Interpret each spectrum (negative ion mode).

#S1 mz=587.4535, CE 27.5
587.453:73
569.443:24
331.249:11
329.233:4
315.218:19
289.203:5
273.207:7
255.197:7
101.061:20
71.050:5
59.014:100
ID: Best ion formula, uncertain: C33H63O8-. Estimated probability 0.81.
Peak formulas, by exact mass: 59.014 C2H3O2- | 71.050 C4H7O- | 101.061 C5H9O2- | 255.197 C15H27O3- | 273.207 C15H29O4- | 289.203 C15H29O5- | 315.218 C17H31O5- | 329.233 C18H33O5- | 331.249 C18H35O5- | 569.443 C33H61O7- | 587.453 precursor

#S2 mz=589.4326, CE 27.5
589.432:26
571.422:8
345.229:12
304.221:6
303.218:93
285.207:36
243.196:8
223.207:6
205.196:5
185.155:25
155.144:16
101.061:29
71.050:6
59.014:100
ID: The ion is C32H61O9-. Estimated probability 0.99.
Peak formulas, by exact mass: 59.014 C2H3O2- | 71.050 C4H7O- | 101.061 C5H9O2- | 155.144 C10H19O- | 185.155 C11H21O2- | 205.196 C15H25- | 223.207 C15H27O- | 243.196 C14H27O3- | 285.207 C16H29O4- | 303.218 C16H31O5- | 345.229 C18H33O6- | 571.422 C32H59O8- | 589.432 precursor

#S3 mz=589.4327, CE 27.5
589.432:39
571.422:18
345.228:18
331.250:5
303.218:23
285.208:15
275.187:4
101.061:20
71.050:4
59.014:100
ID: C32H61O9-; most likely C32H62O9 as [M-H]-. No structure assigned. Estimated probability 0.98.
Peak formulas, by exact mass: 59.014 C2H3O2- | 71.050 C4H7O- | 101.061 C5H9O2- | 275.187 C14H27O5- | 285.208 C16H29O4- | 303.218 C16H31O5- | 331.250 C18H35O5- | 345.228 C18H33O6- | 571.422 C32H59O8- | 589.432 precursor

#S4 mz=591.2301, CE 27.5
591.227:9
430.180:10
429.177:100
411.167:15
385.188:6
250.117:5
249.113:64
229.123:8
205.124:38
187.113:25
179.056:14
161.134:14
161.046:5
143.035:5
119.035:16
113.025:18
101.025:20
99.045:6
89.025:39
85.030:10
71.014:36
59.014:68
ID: The ion is C26H39O15-. Estimated probability 0.99.
Peak formulas, by exact mass: 59.014 C2H3O2- | 71.014 C3H3O2- | 85.030 C4H5O2- | 89.025 C3H5O3- | 99.045 C5H7O2- | 101.025 C4H5O3- | 113.025 C5H5O3- | 119.035 C4H7O4- | 143.035 C6H7O4- | 161.046 C6H9O5- | 161.134 C12H17- | 179.056 C6H11O6- | 187.113 C13H15O- | 205.124 C13H17O2- | 229.123 C15H17O2- | 249.113 C14H17O4- | 385.188 C19H29O8- | 411.167 C20H27O9- | 429.177 C20H29O10- | 591.227 precursor

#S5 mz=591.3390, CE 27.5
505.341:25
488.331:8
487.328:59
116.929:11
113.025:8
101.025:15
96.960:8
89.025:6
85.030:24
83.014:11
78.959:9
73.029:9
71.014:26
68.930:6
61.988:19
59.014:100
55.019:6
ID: The ion is C29H51O12-. Estimated probability 0.95.
Peak formulas, by exact mass: 55.019 C3H3O- | 59.014 C2H3O2- | 71.014 C3H3O2- | 73.029 C3H5O2- | 83.014 C4H3O2- | 85.030 C4H5O2- | 89.025 C3H5O3- | 101.025 C4H5O3- | 113.025 C5H5O3- | 487.328 C26H47O8-

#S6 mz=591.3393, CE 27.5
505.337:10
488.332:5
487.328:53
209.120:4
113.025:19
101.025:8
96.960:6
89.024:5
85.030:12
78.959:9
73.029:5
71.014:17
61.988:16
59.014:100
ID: The ion is C29H51O12-. Estimated probability 0.95.
Peak formulas, by exact mass: 59.014 C2H3O2- | 71.014 C3H3O2- | 73.029 C3H5O2- | 85.030 C4H5O2- | 89.024 C3H5O3- | 101.025 C4H5O3- | 113.025 C5H5O3- | 487.328 C26H47O8-

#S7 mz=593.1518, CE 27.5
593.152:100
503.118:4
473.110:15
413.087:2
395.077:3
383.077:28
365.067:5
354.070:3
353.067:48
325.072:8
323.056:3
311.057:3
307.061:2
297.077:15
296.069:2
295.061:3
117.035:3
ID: Level 2: Vicenin 2 | C27H30O15 | [M-H]- | O=c1cc(-c2ccc(O)cc2)oc2c(C3OC(CO)C(O)C(O)C3O)c(O)c(C3OC(CO)C(O)C(O)C3O)c(O)c12. Compound class: Flavonoids.
Peak formulas, by exact mass: 117.035 C8H5O- | 295.061 C17H11O5- | 297.077 C17H13O5- | 311.057 C17H11O6- | 323.056 C18H11O6- | 325.072 C18H13O6- | 353.067 C19H13O7- | 365.067 C20H13O7- | 383.077 C20H15O8- | 395.077 C21H15O8- | 473.110 C23H21O11- | 593.152 precursor

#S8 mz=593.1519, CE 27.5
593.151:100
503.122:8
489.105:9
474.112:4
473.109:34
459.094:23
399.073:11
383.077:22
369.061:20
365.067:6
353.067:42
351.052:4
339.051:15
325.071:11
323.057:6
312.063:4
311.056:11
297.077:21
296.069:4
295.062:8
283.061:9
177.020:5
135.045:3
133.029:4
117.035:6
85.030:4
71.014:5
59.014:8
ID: Vicenin 2, O=c1cc(-c2ccc(O)cc2)oc2c(C3OC(CO)C(O)C(O)C3O)c(O)c(C3OC(CO)C(O)C(O)C3O)c(O)c12 or a close isomer (C27H30O15, [M-H]-). Estimated probability 0.93.
Ranked candidates for C27H30O15 [M-H]-: Vicenin 2, O=c1cc(-c2ccc(O)cc2)oc2c(C3OC(CO)C(O)C(O)C3O)c(O)c(C3OC(CO)C(O)C(O)C3O)c(O)c12 0.46 | O=c1c(-c2ccc(O)cc2)coc2c(C3OC(CO)C(O)C(O)C3O)c(O)c(C3OC(CO)C(O)C(O)C3O)c(O)c12 0.09 | CC1OC(c2c(O)c(C3OC(CO)C(O)C(O)C3O)c3oc(-c4ccc(O)cc4)c(O)c(=O)c3c2O)C(O)C(O)C1O 0.04 | other 0.41
Peak formulas, by exact mass: 59.014 C2H3O2- | 71.014 C3H3O2- | 85.030 C4H5O2- | 117.035 C8H5O- | 133.029 C8H5O2- | 135.045 C8H7O2- | 177.020 C9H5O4- | 283.061 C16H11O5- | 295.062 C17H11O5- | 297.077 C17H13O5- | 311.056 C17H11O6- | 323.057 C18H11O6- | 325.071 C18H13O6- | 339.051 C18H11O7- | 351.052 C19H11O7- | 353.067 C19H13O7- | 365.067 C20H13O7- | 369.061 C19H13O8- | 383.077 C20H15O8- | 399.073 C20H15O9- | 459.094 C22H19O11- | 473.109 C23H21O11- | 489.105 C23H21O12- | 503.122 C24H23O12- | 593.151 precursor

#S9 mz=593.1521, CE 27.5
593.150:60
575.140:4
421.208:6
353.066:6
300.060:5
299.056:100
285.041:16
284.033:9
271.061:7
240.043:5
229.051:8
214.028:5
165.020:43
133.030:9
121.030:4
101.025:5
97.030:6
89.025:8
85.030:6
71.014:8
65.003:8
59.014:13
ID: C27H29O15-; most likely C27H30O15 as [M-H]-. No structure assigned. Estimated probability 0.98.
Peak formulas, by exact mass: 59.014 C2H3O2- | 65.003 C4HO- | 71.014 C3H3O2- | 85.030 C4H5O2- | 89.025 C3H5O3- | 97.030 C5H5O2- | 101.025 C4H5O3- | 121.030 C7H5O2- | 133.030 C8H5O2- | 165.020 C8H5O4- | 229.051 C13H9O4- | 271.061 C15H11O5- | 285.041 C15H9O6- | 299.056 C16H11O6- | 593.150 precursor

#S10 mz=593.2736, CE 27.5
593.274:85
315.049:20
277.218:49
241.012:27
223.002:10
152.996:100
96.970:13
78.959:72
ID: LPI 18:3, C27H47O12P, [M-H]-; lysophosphatidylinositol by its class-specific fragments.
Peak formulas, by exact mass: 78.959 O3P- | 96.970 H2O4P- | 152.996 C3H6O5P- | 223.002 C6H8O7P- | 241.012 C6H10O8P- | 277.218 C18H29O2- | 315.049 C9H16O10P- | 593.274 precursor

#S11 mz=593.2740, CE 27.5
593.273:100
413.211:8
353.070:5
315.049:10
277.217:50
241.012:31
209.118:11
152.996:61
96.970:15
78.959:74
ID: Level 3: LPI 18:3 | C27H47O12P | [M-H]-. The chain is known only by its carbons and double bonds.
Peak formulas, by exact mass: 78.959 O3P- | 96.970 H2O4P- | 152.996 C3H6O5P- | 209.118 C12H17O3- | 241.012 C6H10O8P- | 277.217 C18H29O2- | 315.049 C9H16O10P- | 413.211 C21H34O6P- | 593.273 precursor

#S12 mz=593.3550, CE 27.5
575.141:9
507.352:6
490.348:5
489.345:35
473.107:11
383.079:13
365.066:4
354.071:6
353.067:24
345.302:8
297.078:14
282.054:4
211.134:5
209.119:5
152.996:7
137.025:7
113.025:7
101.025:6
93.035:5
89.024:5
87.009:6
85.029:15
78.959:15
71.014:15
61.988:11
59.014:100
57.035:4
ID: The ion is C29H53O12-. Estimated probability 0.96.
Peak formulas, by exact mass: 57.035 C3H5O- | 59.014 C2H3O2- | 71.014 C3H3O2- | 85.029 C4H5O2- | 87.009 C3H3O3- | 89.024 C3H5O3- | 93.035 C6H5O- | 101.025 C4H5O3- | 113.025 C5H5O3- | 137.025 C7H5O3- | 209.119 C12H17O3- | 211.134 C12H19O3- | 345.302 C20H41O4- | 489.345 C26H49O8-

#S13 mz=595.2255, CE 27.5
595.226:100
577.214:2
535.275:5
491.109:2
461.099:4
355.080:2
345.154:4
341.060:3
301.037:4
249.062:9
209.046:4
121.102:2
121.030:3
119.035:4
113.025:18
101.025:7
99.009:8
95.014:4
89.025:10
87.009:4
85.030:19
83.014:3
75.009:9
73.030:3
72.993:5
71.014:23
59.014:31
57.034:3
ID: C25H39O16-; most likely C25H40O16 as [M-H]-. No structure assigned. Estimated probability 0.96.
Peak formulas, by exact mass: 57.034 C3H5O- | 59.014 C2H3O2- | 71.014 C3H3O2- | 72.993 C2HO3- | 73.030 C3H5O2- | 75.009 C2H3O3- | 83.014 C4H3O2- | 85.030 C4H5O2- | 87.009 C3H3O3- | 89.025 C3H5O3- | 95.014 C5H3O2- | 99.009 C4H3O3- | 101.025 C4H5O3- | 113.025 C5H5O3- | 119.035 C4H7O4- | 121.030 C7H5O2- | 121.102 C9H13- | 209.046 C10H9O5- | 249.062 C9H13O8- | 301.037 C15H9O7- | 577.214 C25H37O15- | 595.226 precursor

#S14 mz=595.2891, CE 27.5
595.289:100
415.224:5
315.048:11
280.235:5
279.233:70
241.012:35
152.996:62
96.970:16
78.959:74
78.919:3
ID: [M-H]- of LPI 18:2, C27H49O12P (rule-based lipid annotation). The chain is known only by its carbons and double bonds.
Peak formulas, by exact mass: 78.959 O3P- | 96.970 H2O4P- | 152.996 C3H6O5P- | 241.012 C6H10O8P- | 279.233 C18H31O2- | 315.048 C9H16O10P- | 595.289 precursor

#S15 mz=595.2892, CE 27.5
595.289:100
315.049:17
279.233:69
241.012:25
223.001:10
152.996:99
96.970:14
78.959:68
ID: LPI 18:2, C27H49O12P, [M-H]-; lysophosphatidylinositol by its class-specific fragments. The chain is known only by its carbons and double bonds.
Peak formulas, by exact mass: 78.959 O3P- | 96.970 H2O4P- | 152.996 C3H6O5P- | 223.001 C6H8O7P- | 241.012 C6H10O8P- | 279.233 C18H31O2- | 315.049 C9H16O10P- | 595.289 precursor

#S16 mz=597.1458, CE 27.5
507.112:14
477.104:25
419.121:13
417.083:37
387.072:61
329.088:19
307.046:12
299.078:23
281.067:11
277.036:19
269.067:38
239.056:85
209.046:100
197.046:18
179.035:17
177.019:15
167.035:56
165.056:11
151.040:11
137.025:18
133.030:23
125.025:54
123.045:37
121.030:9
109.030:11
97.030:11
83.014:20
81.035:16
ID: C26H29O16-; most likely C26H30O16 as [M-H]-. No structure assigned. Estimated probability 1.00.
Peak formulas, by exact mass: 81.035 C5H5O- | 83.014 C4H3O2- | 97.030 C5H5O2- | 109.030 C6H5O2- | 121.030 C7H5O2- | 123.045 C7H7O2- | 125.025 C6H5O3- | 133.030 C8H5O2- | 137.025 C7H5O3- | 151.040 C8H7O3- | 165.056 C9H9O3- | 167.035 C8H7O4- | 177.019 C9H5O4- | 179.035 C9H7O4- | 197.046 C9H9O5- | 209.046 C10H9O5- | 239.056 C11H11O6- | 269.067 C12H13O7- | 277.036 C13H9O7- | 281.067 C13H13O7- | 299.078 C13H15O8- | 307.046 C14H11O8- | 329.088 C14H17O9- | 387.072 C19H15O9- | 417.083 C20H17O10- | 419.121 C17H23O12- | 477.104 C22H21O12-

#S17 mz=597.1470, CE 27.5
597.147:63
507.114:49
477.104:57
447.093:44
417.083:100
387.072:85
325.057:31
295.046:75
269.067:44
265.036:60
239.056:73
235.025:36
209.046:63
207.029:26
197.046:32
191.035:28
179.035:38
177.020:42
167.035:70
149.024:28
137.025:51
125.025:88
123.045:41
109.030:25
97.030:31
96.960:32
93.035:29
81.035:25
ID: Best ion formula, uncertain: C26H29O16-. Estimated probability 0.88.
Peak formulas, by exact mass: 81.035 C5H5O- | 93.035 C6H5O- | 97.030 C5H5O2- | 109.030 C6H5O2- | 123.045 C7H7O2- | 125.025 C6H5O3- | 137.025 C7H5O3- | 149.024 C8H5O3- | 167.035 C8H7O4- | 177.020 C9H5O4- | 179.035 C9H7O4- | 191.035 C10H7O4- | 197.046 C9H9O5- | 207.029 C10H7O5- | 209.046 C10H9O5- | 235.025 C11H7O6- | 239.056 C11H11O6- | 265.036 C12H9O7- | 269.067 C12H13O7- | 295.046 C13H11O8- | 325.057 C14H13O9- | 387.072 C19H15O9- | 417.083 C20H17O10- | 447.093 C21H19O11- | 477.104 C22H21O12- | 507.114 C23H23O13- | 597.147 precursor

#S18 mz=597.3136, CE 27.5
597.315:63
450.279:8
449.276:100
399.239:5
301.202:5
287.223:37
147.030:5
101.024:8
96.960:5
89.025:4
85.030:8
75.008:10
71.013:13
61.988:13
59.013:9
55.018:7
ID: The ion is C27H49O14-. Estimated probability 0.99.
Peak formulas, by exact mass: 55.018 C3H3O- | 59.013 C2H3O2- | 71.013 C3H3O2- | 75.008 C2H3O3- | 85.030 C4H5O2- | 89.025 C3H5O3- | 101.024 C4H5O3- | 147.030 C5H7O5- | 287.223 C16H31O4- | 301.202 C16H29O5- | 399.239 C21H35O7- | 449.276 C22H41O9- | 597.315 precursor

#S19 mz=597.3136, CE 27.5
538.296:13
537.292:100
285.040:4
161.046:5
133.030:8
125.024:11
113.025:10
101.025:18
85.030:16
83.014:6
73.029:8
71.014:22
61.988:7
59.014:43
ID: Precursor ion composition C27H49O14-; no structure assigned.
Peak formulas, by exact mass: 59.014 C2H3O2- | 71.014 C3H3O2- | 73.029 C3H5O2- | 83.014 C4H3O2- | 85.030 C4H5O2- | 101.025 C4H5O3- | 113.025 C5H5O3- | 125.024 C6H5O3- | 133.030 C8H5O2- | 161.046 C6H9O5- | 285.040 C15H9O6- | 537.292 C25H45O12-

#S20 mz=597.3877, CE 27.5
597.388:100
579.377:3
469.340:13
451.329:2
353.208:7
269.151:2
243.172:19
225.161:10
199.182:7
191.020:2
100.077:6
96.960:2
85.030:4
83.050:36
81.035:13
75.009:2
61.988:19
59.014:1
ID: The ion is C30H53N4O8-. Class: Fatty Acyls. Estimated probability 1.00.
Peak formulas, by exact mass: 59.014 C2H3O2- | 75.009 C2H3O3- | 81.035 C5H5O- | 83.050 C5H7O- | 85.030 C4H5O2- | 100.077 C5H10NO- | 191.020 C6H7O7- | 199.182 C11H23N2O- | 225.161 C12H21N2O2- | 243.172 C12H23N2O3- | 269.151 C13H21N2O4- | 353.208 C18H29N2O5- | 469.340 C24H45N4O5- | 579.377 C30H51N4O7- | 597.388 precursor

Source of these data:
Species named by the depositors: Rhynchosia volubilis
Instrument: Q Exactive
Study: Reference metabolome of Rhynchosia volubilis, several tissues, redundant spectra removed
